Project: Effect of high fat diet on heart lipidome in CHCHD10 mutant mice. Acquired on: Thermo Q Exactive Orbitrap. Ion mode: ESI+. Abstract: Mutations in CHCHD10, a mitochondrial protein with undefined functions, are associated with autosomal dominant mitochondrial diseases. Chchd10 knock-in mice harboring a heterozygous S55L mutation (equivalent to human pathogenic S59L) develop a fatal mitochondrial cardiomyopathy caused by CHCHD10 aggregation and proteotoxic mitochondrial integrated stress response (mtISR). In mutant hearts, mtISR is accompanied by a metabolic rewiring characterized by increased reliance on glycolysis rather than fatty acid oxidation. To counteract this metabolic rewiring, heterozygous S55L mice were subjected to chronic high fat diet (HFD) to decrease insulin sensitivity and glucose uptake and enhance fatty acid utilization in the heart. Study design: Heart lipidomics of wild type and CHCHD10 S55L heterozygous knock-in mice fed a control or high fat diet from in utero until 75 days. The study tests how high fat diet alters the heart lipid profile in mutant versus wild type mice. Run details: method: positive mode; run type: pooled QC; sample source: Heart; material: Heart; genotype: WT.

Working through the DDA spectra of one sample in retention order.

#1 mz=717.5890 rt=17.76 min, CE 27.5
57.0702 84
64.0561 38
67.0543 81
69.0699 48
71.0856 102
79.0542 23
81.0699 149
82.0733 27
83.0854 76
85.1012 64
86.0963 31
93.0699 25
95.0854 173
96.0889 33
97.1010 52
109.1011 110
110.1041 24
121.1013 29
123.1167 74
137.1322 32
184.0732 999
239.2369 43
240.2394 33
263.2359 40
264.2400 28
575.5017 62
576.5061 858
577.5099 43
[M+H]+ of SM 35:1;O2, C40H81N2O6P. (p = 0.91)

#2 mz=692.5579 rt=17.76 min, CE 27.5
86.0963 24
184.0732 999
[M+H]+ of PC O-30:0, C38H78NO7P. (p = 1.00)

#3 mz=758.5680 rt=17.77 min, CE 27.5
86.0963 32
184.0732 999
[M+H]+ of PC 34:2, C42H80NO8P. (p = 0.99)

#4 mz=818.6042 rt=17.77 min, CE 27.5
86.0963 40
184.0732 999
ether phosphatidylcholine; PC O-40:7; C48H84NO7P; [M+H]+.

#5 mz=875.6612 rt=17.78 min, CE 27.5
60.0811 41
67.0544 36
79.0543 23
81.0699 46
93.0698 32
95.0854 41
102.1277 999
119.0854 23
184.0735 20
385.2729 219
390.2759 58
No annotation.

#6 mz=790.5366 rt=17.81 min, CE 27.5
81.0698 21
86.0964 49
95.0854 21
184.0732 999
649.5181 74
The ion is C45H77NO8P+. Class: Glycerophospholipids. (p = 1.00)

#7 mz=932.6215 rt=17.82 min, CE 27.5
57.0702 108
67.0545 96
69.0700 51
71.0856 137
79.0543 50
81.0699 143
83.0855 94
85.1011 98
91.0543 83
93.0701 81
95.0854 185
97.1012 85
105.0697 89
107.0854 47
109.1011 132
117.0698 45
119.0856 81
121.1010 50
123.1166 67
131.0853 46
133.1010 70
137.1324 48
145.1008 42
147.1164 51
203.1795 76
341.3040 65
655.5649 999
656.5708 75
Fragments are those of a phosphatidylinositol. Mass fits PI 40:4, C49H87O13P, as [M+NH4]+. Only the total of carbons and double bonds is known.

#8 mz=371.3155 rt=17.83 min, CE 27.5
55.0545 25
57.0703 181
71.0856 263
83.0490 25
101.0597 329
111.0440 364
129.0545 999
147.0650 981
Level 2: Di(2-ethylhexyl) adipate | C22H42O4 | [M+H]+ | CCCCC(CC)COC(=O)CCCCC(=O)OCC(CC)CCCC

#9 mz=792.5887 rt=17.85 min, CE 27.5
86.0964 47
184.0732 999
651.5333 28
Level 3: PC O-38:6 | C46H82NO7P | [M+H]+.

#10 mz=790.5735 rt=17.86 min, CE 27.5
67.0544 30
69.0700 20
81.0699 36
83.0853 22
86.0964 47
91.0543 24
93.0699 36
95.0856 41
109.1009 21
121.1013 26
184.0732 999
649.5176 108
The ion is C44H82NNaO7P+. Another ion of the same compound would help confirm this. (p = 0.94)

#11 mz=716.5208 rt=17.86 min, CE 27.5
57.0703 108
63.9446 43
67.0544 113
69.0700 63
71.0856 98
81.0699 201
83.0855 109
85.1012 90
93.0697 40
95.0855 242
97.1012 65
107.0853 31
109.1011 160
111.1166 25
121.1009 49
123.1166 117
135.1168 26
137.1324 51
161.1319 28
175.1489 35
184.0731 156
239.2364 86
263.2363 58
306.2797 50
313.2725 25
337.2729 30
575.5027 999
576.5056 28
The ion is C39H75NO8P+. (p = 1.00)

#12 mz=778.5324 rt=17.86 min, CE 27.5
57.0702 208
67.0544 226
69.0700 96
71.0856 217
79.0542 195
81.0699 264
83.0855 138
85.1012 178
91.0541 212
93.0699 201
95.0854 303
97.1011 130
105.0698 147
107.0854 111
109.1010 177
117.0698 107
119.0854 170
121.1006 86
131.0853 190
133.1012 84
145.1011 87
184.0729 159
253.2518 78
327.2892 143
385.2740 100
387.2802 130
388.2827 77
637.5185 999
The ion is C44H77NO8P+. Class: Glycerophospholipids. (p = 1.00)

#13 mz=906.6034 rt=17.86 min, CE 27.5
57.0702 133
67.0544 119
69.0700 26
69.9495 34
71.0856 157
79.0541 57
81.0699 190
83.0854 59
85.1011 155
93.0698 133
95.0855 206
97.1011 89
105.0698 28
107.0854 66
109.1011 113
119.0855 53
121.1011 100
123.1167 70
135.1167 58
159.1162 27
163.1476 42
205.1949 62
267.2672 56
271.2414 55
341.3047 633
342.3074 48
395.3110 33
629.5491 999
[M+NH4]+ of PI 38:3, C47H85O13P (rule-based lipid annotation).

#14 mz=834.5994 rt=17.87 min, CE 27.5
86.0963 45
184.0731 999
[M+H]+ of PC 40:6, C48H84NO8P. (p = 0.98)

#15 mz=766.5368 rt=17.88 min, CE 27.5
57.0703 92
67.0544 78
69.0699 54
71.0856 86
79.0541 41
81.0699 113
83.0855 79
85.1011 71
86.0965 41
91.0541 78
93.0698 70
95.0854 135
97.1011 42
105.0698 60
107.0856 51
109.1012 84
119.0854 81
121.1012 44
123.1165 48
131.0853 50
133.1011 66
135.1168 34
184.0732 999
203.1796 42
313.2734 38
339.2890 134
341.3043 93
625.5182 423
The ion is C43H77NO8P+. (p = 1.00)

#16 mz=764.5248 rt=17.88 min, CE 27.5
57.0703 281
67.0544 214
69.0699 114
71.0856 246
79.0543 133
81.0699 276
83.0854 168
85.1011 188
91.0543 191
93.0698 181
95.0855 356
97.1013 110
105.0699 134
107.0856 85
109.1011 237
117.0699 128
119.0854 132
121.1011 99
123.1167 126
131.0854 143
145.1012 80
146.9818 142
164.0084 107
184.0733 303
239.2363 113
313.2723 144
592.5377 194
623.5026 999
Peaks explained: 95.0855 C7H11+, 81.0699 C6H9+, 71.0856 C5H11+, 57.0703 C4H9+. The ion is C43H75NO8P+. Class: Glycerophospholipids. (p = 1.00)

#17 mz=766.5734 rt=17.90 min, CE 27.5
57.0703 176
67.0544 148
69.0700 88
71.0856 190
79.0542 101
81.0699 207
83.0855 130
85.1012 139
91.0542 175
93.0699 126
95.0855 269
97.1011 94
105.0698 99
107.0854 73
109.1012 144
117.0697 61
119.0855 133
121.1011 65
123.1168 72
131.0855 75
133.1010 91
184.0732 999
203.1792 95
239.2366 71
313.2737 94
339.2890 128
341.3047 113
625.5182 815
The ion is C44H81NO7P+. (p = 0.90)

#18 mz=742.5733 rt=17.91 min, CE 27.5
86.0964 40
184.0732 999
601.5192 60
[M+H]+ of PC O-34:3, C42H80NO7P (rule-based lipid annotation).

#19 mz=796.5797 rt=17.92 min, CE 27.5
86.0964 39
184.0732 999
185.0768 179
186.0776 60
Best ion formula, uncertain: C45H83NO8P+.

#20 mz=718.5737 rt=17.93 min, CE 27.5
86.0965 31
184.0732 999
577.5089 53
Lipid: PC O-32:1 (C40H80NO7P, [M+H]+).

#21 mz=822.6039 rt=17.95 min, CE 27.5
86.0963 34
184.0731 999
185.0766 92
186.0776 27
Level 4: C47H85NO8P+.

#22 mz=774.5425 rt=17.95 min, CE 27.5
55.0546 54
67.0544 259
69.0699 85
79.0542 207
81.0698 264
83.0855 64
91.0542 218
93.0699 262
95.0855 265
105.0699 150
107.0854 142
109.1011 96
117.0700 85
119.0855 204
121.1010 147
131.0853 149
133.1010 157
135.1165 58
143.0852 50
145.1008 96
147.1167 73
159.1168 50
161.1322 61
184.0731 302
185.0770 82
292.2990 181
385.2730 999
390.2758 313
The ion is C45H77NO7P+. (p = 1.00)
